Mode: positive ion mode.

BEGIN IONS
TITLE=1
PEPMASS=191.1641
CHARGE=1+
59.049 100 C3H7O+
57.070 28 C4H9+
173.096 21
135.117 21
173.060 19
85.101 18 C6H13+
73.029 17 C3H5O2+
89.060 17 C4H9O2+
145.101 14
107.070 12 C4H11O3+ (C6H12 lost)
121.101 12 C9H13+ (CH10O3 lost)
145.065 12
107.086 10 C8H11+ (C2H12O3 lost)
131.085 9
135.081 9
167.971 8
115.112 8 C7H15O+ (C3H8O2 lost)
172.978 7
END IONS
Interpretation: Likely formula C10H22O3 ([M+H]+, ion C10H23O3+). RT 1053 s.

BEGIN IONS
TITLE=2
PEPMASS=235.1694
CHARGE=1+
235.169 100 C15H23O2+ (precursor)
179.107 11 C11H15O2+ (C4H8 lost)
101.060 6 C5H9O2+
217.195 6
57.070 3 C4H9+
123.044 2 C7H7O2+
218.111 2
175.112 2 C12H15O+ (C3H8O lost)
175.148 2 C13H19+ (C2H4O2 lost)
193.123 2 C12H17O2+ (C3H6 lost)
217.158 1 C15H21O+ (H2O lost)
161.132 1 C12H17+ (C3H6O2 lost)
172.949 1
189.163 1 C14H21+ (CH2O2 lost)
103.100 1
100.053 1
150.172 1
173.081 1
END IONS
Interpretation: Likely formula C15H22O2 ([M+H]+, ion C15H23O2+). RT 1062 s.
Ranked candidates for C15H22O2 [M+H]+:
  3,5-Ditert-butyl-4-hydroxybenzaldehyde, CC(C)(C)c1cc(C=O)cc(C(C)(C)C)c1O, p=36%
  3,5-Di-tert-butylsalicylaldehyde, CC(C)(C)c1cc(C=O)c(O)c(C(C)(C)C)c1, p=7%
  something else, p=57%

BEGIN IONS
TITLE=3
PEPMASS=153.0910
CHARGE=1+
111.044 100 C6H7O2+ (C3H6 lost)
125.060 88 C7H9O2+ (C2H4 lost)
153.091 37 C9H13O2+ (precursor)
135.117 24
107.086 22 C8H11+ (CH2O2 lost)
109.101 22 C8H13+ (CO2 lost)
97.065 17 C6H9O+ (C3H4O lost)
93.070 16 C7H9+ (C2H4O2 lost)
93.034 13 C6H5O+ (C3H8O lost)
121.028 12
95.086 12 C7H11+ (C2H2O2 lost)
135.081 11 C9H11O+ (H2O lost)
111.081 10 C7H11O+ (C2H2O lost)
65.039 10 C5H5+ (C4H8O2 lost)
125.096 9 C8H13O+ (CO lost)
97.029 8 C5H5O2+ (C4H8 lost)
83.049 6 C5H7O+ (C4H6O lost)
69.070 6 C5H9+ (C4H4O2 lost)
END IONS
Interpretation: Composition C9H13O2+; not identified further. RT 1056 s.

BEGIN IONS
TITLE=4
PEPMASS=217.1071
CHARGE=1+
217.107 100 C10H17O5+ (precursor)
173.081 87 C8H13O4+ (C2H4O lost)
155.070 71 C8H11O3+ (C2H6O2 lost)
111.117 54 C8H15+
111.044 31 C6H7O2+
69.070 28 C5H9+
129.055 16 C6H9O3+ (C4H8O2 lost)
89.060 14 C4H9O2+
199.097 11 C10H15O4+ (H2O lost)
101.060 9 C5H9O2+
129.128 6 C8H17O+ (C2O4 lost)
83.049 6 C5H7O+
71.086 5 C5H11+
55.055 4 C4H7+
83.086 4 C6H11+
END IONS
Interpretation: Tentative composition C10H17O5+. RT 1047 s.

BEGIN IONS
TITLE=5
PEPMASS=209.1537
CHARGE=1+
209.154 100 C13H21O2+ (precursor)
57.070 44 C4H9+
153.091 29 C9H13O2+ (C4H8 lost)
135.117 19 C10H15+ (C3H6O2 lost)
191.143 18 C13H19O+ (H2O lost)
95.086 17 C7H11+
109.101 17 C8H13+
191.180 17
107.086 15 C8H11+
149.133 15 C11H17+ (C2H4O2 lost)
125.096 14 C8H13O+ (C5H8O lost)
173.133 12 C13H17+ (2 H2O lost)
163.148 11 C12H19+ (CH2O2 lost)
121.101 11 C9H13+ (C4H8O2 lost)
149.096 9 C10H13O+ (C3H8O lost)
153.128 9 C10H17O+ (C3H4O lost)
83.086 9 C6H11+
163.112 9 C11H15O+ (C2H6O lost)
END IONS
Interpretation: Composition C13H21O2+; not identified further. RT 1059 s.

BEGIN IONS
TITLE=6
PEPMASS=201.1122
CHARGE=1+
101.060 100 C5H9O2+
155.975 82
129.055 70 C6H9O3+ (C4H8O lost)
177.956 62
123.117 57 C9H15+ (CH2O4 lost)
111.044 50 C6H7O2+ (C4H10O2 lost)
147.065 45 C6H11O4+ (C4H6 lost)
57.070 41 C4H9+
201.111 39 C10H17O4+ (precursor)
95.086 36 C7H11+
81.070 36 C6H9+
108.045 25
187.133 23
67.054 23 C5H7+
109.101 20 C8H13+ (C2H4O4 lost)
55.055 20 C4H7+
85.065 18 C5H9O+
113.060 17 C6H9O2+ (C4H8O2 lost)
END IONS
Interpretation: Composition C10H17O4+; not identified further. RT 1054 s.

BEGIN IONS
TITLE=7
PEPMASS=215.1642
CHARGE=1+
127.112 100 C8H15O+ (C4H8O2 lost)
109.101 30 C8H13+
123.081 20
95.086 11 C7H11+
71.049 10 C4H7O+
57.070 7 C4H9+
97.065 7 C6H9O+
129.055 6 C6H9O3+ (C6H14 lost)
81.070 5 C6H9+
180.069 5
69.070 4 C5H9+
73.065 4 C4H9O+
101.060 4 C5H9O2+
END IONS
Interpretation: Likely formula C12H22O3 ([M+H]+, ion C12H23O3+). RT 1053 s.

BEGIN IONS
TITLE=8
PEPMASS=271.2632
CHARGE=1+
271.263 100 C17H35O2+ (precursor)
229.217 34 C14H29O2+ (C3H6 lost)
57.070 25 C4H9+
103.076 16 C5H11O2+
109.101 15 C8H13+
95.086 13 C7H11+
89.060 13
71.086 12 C5H11+
117.069 11
123.080 11
261.706 10
150.127 10
122.977 9
216.031 9
213.273 9
67.076 8
END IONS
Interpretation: Likely formula C17H34O2 ([M+H]+, ion C17H35O2+). RT 1056 s.
Ranked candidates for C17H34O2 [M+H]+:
  Isopropyl myristate, CCCCCCCCCCCCCC(=O)OC(C)C, p=36%
  tridecyl 2-methylpropanoate, CCCCCCCCCCCCCOC(=O)C(C)C, p=7%
  2-hydroxyheptadecan-4-one, CCCCCCCCCCCCCC(=O)CC(C)O, p=5%
  something else, p=52%

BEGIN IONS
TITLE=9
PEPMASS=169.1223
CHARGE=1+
107.086 100 C8H11+ (C2H6O2 lost)
151.112 57 C10H15O+ (H2O lost)
123.117 43 C9H15+ (CH2O2 lost)
109.101 32 C8H13+ (C2H4O2 lost)
109.065 23 C7H9O+ (C3H8O lost)
169.122 21 C10H17O2+ (precursor)
93.070 21 C7H9+ (C3H8O2 lost)
81.070 20 C6H9+ (C4H8O2 lost)
133.101 18 C10H13+ (2 H2O lost)
95.086 15 C7H11+ (C3H6O2 lost)
123.080 12 C8H11O+ (C2H6O lost)
67.054 5 C5H7+
151.076 5
111.080 4 C7H11O+ (C3H6O lost)
END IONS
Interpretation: Likely formula C10H16O2 ([M+H]+, ion C10H17O2+). RT 1051 s.

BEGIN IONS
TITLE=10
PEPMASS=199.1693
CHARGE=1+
111.117 100 C8H15+ (C4H8O2 lost)
69.070 76 C5H9+
83.086 18 C6H11+
163.148 15 C12H19+ (2 H2O lost)
199.170 11 C12H23O2+ (precursor)
97.101 10 C7H13+
55.055 10 C4H7+
181.123 9
181.158 8 C12H21O+ (H2O lost)
121.101 8 C9H13+ (C3H10O2 lost)
81.070 8 C6H9+
123.080 7
111.080 6 C7H11O+ (C5H12O lost)
97.065 6 C6H9O+
107.085 6 C8H11+ (C4H12O2 lost)
71.049 6 C4H7O+
123.117 6 C9H15+ (C3H8O2 lost)
181.086 5
END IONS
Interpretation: Composition C12H23O2+; not identified further. RT 1048 s.

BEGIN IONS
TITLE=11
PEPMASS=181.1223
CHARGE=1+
181.122 100 C11H17O2+ (precursor)
123.080 41 C8H11O+ (C3H6O lost)
135.117 16 C10H15+ (CH2O2 lost)
163.112 16 C11H15O+ (H2O lost)
121.101 16 C9H13+ (C2H4O2 lost)
163.148 13
106.037 13
105.034 11
107.085 10 C8H11+ (C3H6O2 lost)
163.076 6
135.081 6 C9H11O+ (C2H6O lost)
81.070 6 C6H9+
95.085 5 C7H11+ (C4H6O2 lost)
89.060 5
164.137 5
93.070 5 C7H9+ (C4H8O2 lost)
139.076 5 C8H11O2+ (C3H6 lost)
108.074 5
END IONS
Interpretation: Composition C11H17O2+; not identified further. RT 1062 s.
Ranked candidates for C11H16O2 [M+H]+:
  Dihydroactinidiolide, CC1(C)CCCC2(C)OC(=O)C=C12, p=9%
  CC1=C(C)C2(C)CC(=O)OC2(C)C1, p=4%
  something else, p=87%

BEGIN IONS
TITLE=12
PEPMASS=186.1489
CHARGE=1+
107.086 100 C8H11+ (C2H9NO2 lost)
151.112 39 C10H15O+ (H2O + NH3 lost)
145.122 37 C8H17O2+ (C2H3N lost)
93.070 30 C7H9+ (C3H11NO2 lost)
123.117 28 C9H15+ (CH5NO2 lost)
150.136 26
109.101 22 C8H13+ (C2H7NO2 lost)
57.070 21 C4H9+
168.146 20
169.123 20 C10H17O2+ (NH3 lost)
133.101 19 C10H13+ (2 H2O + NH3 lost)
140.115 19
109.065 19 C7H9O+ (C3H11NO lost)
168.110 18
108.089 17
83.086 15 C6H11+
93.057 14
169.086 13
END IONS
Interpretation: Likely formula C10H16O2 ([M+NH4]+, ion C10H20NO2+). RT 1060 s.

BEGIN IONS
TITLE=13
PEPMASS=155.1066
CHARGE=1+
109.101 100 C8H13+ (CH2O2 lost)
95.086 64 C7H11+ (C2H4O2 lost)
137.096 40 C9H13O+ (H2O lost)
81.070 33 C6H9+ (C3H6O2 lost)
67.054 30 C5H7+ (C4H8O2 lost)
155.107 28 C9H15O2+ (precursor)
119.086 15 C9H11+ (2 H2O lost)
93.070 13 C7H9+ (C2H6O2 lost)
131.974 13
137.133 13
95.049 11 C6H7O+ (C3H8O lost)
109.065 10 C7H9O+ (C2H6O lost)
97.065 9 C6H9O+ (C3H6O lost)
113.964 8
71.049 8 C4H7O+ (C5H8O lost)
69.070 7 C5H9+ (C4H6O2 lost)
57.034 7 C3H5O+ (C6H10O lost)
85.065 7 C5H9O+ (C4H6O lost)
END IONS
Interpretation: Composition C9H15O2+; not identified further. RT 1047 s.

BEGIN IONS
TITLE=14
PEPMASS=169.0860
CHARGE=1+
107.086 100 C8H11+ (CH2O3 lost)
151.112 56
123.117 47
109.101 32
109.065 23 C7H9O+ (C2H4O2 lost)
81.070 21 C6H9+ (C3H4O3 lost)
93.070 20 C7H9+ (C2H4O3 lost)
133.101 17
95.086 13 C7H11+ (C2H2O3 lost)
123.081 12 C8H11O+ (CH2O2 lost)
169.086 10 C9H13O3+ (precursor)
67.054 7 C5H7+
111.080 6 C7H11O+ (C2H2O2 lost)
105.070 5 C8H9+ (CH2O2 + H2O lost)
151.076 5 C9H11O2+ (H2O lost)
END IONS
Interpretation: Likely formula C9H12O3 ([M+H]+, ion C9H13O3+). RT 1063 s.

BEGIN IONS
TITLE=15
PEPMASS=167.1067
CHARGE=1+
167.107 100 C10H15O2+ (precursor)
121.101 23 C9H13+ (CH2O2 lost)
149.096 22 C10H13O+ (H2O lost)
107.086 19 C8H11+ (C2H4O2 lost)
111.021 15
139.076 14 C8H11O2+ (C2H4 lost)
149.133 14
93.070 11 C7H9+ (C3H6O2 lost)
109.065 10 C7H9O+ (C3H6O lost)
97.028 10 C5H5O2+ (C5H10 lost)
125.096 9 C8H13O+ (C2H2O lost)
149.045 7
105.034 7 C7H5O+ (C3H10O lost)
139.112 6 C9H15O+ (CO lost)
149.024 6
131.086 5 C10H11+ (2 H2O lost)
109.101 5 C8H13+ (C2H2O2 lost)
69.070 5 C5H9+ (C5H6O2 lost)
END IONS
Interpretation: Composition C10H15O2+; not identified further. May be an in-source fragment. RT 1057 s.

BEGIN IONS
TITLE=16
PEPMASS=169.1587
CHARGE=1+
107.086 100 C8H11+ (C3H10O lost)
151.112 49
123.117 45 C9H15+ (C2H6O lost)
109.101 32 C8H13+ (C3H8O lost)
109.065 25
93.070 21
81.070 20 C6H9+ (C5H12O lost)
133.101 18
95.086 17 C7H11+ (C4H10O lost)
123.081 12
105.070 6
151.076 5
67.054 5 C5H7+
111.081 5 C7H11O+ (C4H10 lost)
69.070 5 C5H9+
71.049 4 C4H7O+ (C7H14 lost)
END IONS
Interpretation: Likely formula C11H20O ([M+H]+, ion C11H21O+). RT 1066 s.

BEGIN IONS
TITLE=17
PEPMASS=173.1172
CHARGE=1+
109.101 100 C8H13+ (CH2O2 + H2O lost)
95.086 65 C7H11+ (C2H6O3 lost)
67.054 45 C5H7+
113.060 32 C6H9O2+ (C3H8O lost)
155.107 31 C9H15O2+ (H2O lost)
167.972 29
149.962 27
155.070 23
117.091 23 C6H13O2+ (C3H4O lost)
127.112 20 C8H15O+ (CH2O2 lost)
137.096 19 C9H13O+ (2 H2O lost)
173.117 19 C9H17O3+ (precursor)
69.070 18 C5H9+
85.065 18 C5H9O+ (C4H8O2 lost)
111.044 17 C6H7O2+ (C3H10O lost)
95.049 17 C6H7O+ (C3H10O2 lost)
89.060 17 C4H9O2+ (C5H8O lost)
71.049 14 C4H7O+
END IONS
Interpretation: Composition C9H17O3+; not identified further. RT 1049 s.

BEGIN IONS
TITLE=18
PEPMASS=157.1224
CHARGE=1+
69.070 100 C5H9+ (C4H8O2 lost)
139.112 94 C9H15O+ (H2O lost)
97.101 63 C7H13+ (C2H4O2 lost)
121.101 59 C9H13+ (2 H2O lost)
139.075 58
111.081 44 C7H11O+ (C2H6O lost)
97.065 44 C6H9O+ (C3H8O lost)
111.117 43 C8H15+ (CH2O2 lost)
93.070 40 C7H9+ (C2H8O2 lost)
81.070 35 C6H9+ (C3H8O2 lost)
95.086 32 C7H11+ (C2H6O2 lost)
157.122 31 C9H17O2+ (precursor)
83.086 27 C6H11+ (C3H6O2 lost)
55.055 27 C4H7+
79.054 15 C6H7+ (C3H10O2 lost)
83.049 15 C5H7O+ (C4H10O lost)
67.054 10 C5H7+ (C4H10O2 lost)
57.070 8 C4H9+
END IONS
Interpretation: Likely formula C9H16O2 ([M+H]+, ion C9H17O2+). Likely class: Lactones. RT 1056 s.
Ranked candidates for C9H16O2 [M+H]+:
  Delta-nonalactone, CCCCC1CCCC(=O)O1, p=10%
  Allyl hexanoate, C=CCOC(=O)CCCCC, p=8%
  Hept-trans-2-en-1-yl acetate, CCCCC=CCOC(C)=O, p=6%
  8-ethyloxocan-2-one, CCC1CCCCCC(=O)O1, p=6%
  -Nonanolactone, CCCCCC1CCC(=O)O1, p=5%
  something else, p=65%

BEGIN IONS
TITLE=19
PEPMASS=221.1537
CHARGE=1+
221.154 100 C14H21O2+ (precursor)
193.159 95 C13H21O+ (CO lost)
161.096 88 C11H13O+ (C3H8O lost)
111.081 63 C7H11O+
165.091 55 C10H13O2+ (C4H8 lost)
137.096 54 C9H13O+ (C5H8O lost)
175.148 53 C13H19+ (CH2O2 lost)
109.101 40 C8H13+
57.070 35 C4H9+
203.180 28
153.091 25 C9H13O2+ (C5H8 lost)
133.101 22 C10H13+ (C4H8O2 lost)
107.086 20 C8H11+
121.065 17 C8H9O+
142.996 16
135.117 14 C10H15+ (C4H6O2 lost)
203.143 13 C14H19O+ (H2O lost)
95.085 13 C7H11+
END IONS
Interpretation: Composition C14H21O2+; not identified further. RT 1055 s.

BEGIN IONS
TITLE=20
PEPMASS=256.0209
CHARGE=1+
156.011 100 C6H6NO2S+ from *S(=O)(=O)c1ccc(N)cc1
256.021 43 C9H10N3O2S2+ (precursor)
108.044 18 C6H6NO+
92.049 6 C6H6N+ from *c1ccc(N)cc1
END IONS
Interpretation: C9H9N3O2S2, seen as [M+H]+. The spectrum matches Sulfathiazole, Nc1ccc(S(=O)(=O)Nc2nccs2)cc1 (MSI level 2). RT 1064 s.

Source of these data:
Mass spectrometer: Q Exactive HF
Preparation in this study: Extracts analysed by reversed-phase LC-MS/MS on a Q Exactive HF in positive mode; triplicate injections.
Run type: pooled QC
Method: positive mode LC-MS/MS, Q Exactive HF
Data set: DOM Interlab-LCMS 2021 - Lab24
Accession: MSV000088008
